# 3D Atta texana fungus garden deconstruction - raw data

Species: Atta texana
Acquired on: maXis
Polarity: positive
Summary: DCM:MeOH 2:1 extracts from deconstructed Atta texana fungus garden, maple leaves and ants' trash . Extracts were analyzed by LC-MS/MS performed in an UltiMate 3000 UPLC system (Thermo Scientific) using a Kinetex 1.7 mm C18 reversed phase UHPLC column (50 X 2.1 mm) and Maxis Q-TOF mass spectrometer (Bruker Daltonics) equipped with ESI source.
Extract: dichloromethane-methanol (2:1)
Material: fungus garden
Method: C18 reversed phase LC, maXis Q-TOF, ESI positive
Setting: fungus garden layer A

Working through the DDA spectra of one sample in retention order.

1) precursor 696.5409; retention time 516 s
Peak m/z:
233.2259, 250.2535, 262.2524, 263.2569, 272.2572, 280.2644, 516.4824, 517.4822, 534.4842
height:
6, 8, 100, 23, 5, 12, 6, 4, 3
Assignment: Likely formula C40H73NO8 ([M+H]+, ion C40H74NO8+).
Annotated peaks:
233.2259 C17H29+
250.2535 C17H32N+
262.2524 C18H32N+
272.2572 C16H34NO2+
280.2644 C18H34NO+
517.4822 C31H65O5+

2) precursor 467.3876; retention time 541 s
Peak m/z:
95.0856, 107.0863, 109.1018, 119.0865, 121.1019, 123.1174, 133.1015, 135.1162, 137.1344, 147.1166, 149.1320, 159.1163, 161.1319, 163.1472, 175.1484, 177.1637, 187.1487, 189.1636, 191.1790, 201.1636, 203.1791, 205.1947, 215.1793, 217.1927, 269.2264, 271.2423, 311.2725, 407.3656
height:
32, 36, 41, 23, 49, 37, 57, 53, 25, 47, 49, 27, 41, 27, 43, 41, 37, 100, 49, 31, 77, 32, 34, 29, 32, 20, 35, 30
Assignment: Ion formula C32H51O2+; adduct and structure open.
Annotated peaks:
95.0856 C7H11+
107.0863 C8H11+
109.1018 C8H13+
121.1019 C9H13+
123.1174 C9H15+
133.1015 C10H13+
135.1162 C10H15+
147.1166 C11H15+
149.1320 C11H17+
159.1163 C12H15+
161.1319 C12H17+
163.1472 C12H19+
175.1484 C13H19+
177.1637 C13H21+
187.1487 C14H19+
189.1636 C14H21+
191.1790 C14H23+
201.1636 C15H21+
203.1791 C15H23+
205.1947 C15H25+
215.1793 C16H23+
269.2264 C20H29+
271.2423 C20H31+
311.2725 C23H35+
407.3656 C30H47+ (C2H4O2 lost)

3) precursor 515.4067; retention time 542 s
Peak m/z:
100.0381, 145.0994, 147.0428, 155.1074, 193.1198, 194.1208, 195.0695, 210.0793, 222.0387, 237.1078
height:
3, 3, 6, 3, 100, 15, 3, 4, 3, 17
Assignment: No confident match or formula.

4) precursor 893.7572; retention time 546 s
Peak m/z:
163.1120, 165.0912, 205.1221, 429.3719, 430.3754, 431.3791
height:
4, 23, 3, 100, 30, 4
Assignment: Ion formula C58H101O6+; adduct and structure open.
Annotated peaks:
163.1120 C11H15O+
165.0912 C10H13O2+
429.3719 C29H49O2+

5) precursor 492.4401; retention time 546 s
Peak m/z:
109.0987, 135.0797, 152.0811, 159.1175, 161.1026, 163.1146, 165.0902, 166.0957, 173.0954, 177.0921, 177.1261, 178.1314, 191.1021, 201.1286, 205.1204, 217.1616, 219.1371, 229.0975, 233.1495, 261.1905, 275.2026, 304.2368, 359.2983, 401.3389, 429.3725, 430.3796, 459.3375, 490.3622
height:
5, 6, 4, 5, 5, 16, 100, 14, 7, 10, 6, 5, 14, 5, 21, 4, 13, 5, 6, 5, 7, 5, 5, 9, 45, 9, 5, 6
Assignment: Ion formula C31H58NO3+; adduct and structure open.
Structure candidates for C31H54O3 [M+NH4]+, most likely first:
0.10 CCOCc1c(O)c(C)c(C)c2c1CCC(C)(CCCC(C)CCCC(C)CCCC(C)C)O2
0.04 COCOc1c(C)c(C)c2c(c1C)CCC(C)(CCCC(C)CCCC(C)CCCC(C)C)O2
0.86 other
Annotated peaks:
135.0797 C9H11O+
159.1175 C12H15+
165.0902 C10H13O2+
173.0954 C12H13O+
219.1371 C14H19O2+
429.3725 C29H49O2+ (C2H9NO lost)

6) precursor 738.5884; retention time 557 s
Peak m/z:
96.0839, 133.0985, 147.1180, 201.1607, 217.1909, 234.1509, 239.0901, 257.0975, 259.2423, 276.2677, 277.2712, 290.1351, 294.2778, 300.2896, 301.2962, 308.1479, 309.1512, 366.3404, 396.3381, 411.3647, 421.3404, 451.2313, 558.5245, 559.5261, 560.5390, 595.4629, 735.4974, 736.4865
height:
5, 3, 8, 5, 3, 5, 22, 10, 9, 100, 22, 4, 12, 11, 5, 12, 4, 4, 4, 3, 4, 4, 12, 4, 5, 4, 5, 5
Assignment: Likely formula C43H79NO8 ([M+H]+, ion C43H80NO8+).
Annotated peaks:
239.0901 C12H15O5+
259.2423 C19H31+
276.2677 C19H34N+
294.2778 C19H36NO+
300.2896 C18H38NO2+
308.1479 C16H22NO5+
558.5245 C37H68NO2+
560.5390 C37H70NO2+

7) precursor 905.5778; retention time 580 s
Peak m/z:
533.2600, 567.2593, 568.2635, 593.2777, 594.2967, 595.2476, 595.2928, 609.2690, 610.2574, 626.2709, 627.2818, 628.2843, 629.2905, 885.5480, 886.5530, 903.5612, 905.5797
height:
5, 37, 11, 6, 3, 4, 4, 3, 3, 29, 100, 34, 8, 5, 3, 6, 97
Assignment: Not annotated.

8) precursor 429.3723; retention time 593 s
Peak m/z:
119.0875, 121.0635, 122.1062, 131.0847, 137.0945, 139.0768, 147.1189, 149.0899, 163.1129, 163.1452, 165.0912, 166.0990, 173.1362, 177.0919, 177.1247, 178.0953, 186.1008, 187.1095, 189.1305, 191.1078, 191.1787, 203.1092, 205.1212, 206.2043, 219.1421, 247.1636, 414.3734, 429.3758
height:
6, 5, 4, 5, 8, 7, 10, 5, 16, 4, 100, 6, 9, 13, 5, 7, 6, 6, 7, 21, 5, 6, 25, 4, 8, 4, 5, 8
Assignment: Ion formula C29H49O2+; adduct and structure open.
Annotated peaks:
131.0847 C10H11+
165.0912 C10H13O2+
191.1787 C14H23+
205.1212 C13H17O2+
429.3758 C29H49O2+ precursor

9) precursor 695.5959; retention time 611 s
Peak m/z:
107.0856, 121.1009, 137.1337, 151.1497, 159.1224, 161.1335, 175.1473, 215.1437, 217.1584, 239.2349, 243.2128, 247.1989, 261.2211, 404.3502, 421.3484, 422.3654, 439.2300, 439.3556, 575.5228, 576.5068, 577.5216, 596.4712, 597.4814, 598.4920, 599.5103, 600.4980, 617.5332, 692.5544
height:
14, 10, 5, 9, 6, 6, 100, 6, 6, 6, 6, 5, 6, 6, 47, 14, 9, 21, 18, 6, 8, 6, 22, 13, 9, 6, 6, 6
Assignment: Ion formula C46H79O4+; adduct and structure open.
Annotated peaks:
107.0856 C8H11+
121.1009 C9H13+
175.1473 C13H19+
215.1437 C15H19O+
217.1584 C15H21O+
261.2211 C18H29O+
439.3556 C30H47O2+
598.4920 C39H66O4+•

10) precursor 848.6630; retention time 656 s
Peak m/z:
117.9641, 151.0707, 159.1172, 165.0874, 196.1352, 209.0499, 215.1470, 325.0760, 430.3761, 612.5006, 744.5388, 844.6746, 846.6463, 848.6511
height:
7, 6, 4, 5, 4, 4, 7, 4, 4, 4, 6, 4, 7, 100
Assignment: Unassigned.

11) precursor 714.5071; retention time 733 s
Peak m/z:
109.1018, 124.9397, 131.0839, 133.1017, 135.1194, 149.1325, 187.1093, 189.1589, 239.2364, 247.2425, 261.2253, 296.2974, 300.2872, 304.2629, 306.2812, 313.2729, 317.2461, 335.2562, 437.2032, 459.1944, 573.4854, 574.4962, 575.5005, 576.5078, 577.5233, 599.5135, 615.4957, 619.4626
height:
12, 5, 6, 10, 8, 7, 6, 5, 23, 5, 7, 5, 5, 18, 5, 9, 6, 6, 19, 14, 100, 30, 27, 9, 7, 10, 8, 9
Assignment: PE 34:3, C39H72NO8P, [M+H]+; phosphatidylethanolamine by its class-specific fragments.
Annotated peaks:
109.1018 C8H13+
133.1017 C10H13+
149.1325 C11H17+
239.2364 C16H31O+
247.2425 C18H31+
304.2629 C20H34NO+
313.2729 C19H37O3+
317.2461 C21H33O2+
335.2562 C21H35O3+
573.4854 C37H65O4+
574.4962 C33H69NO4P+
575.5005 C37H67O4+
599.5135 C36H72O4P+
615.4957 C39H67O5+ (H6NO3P lost)
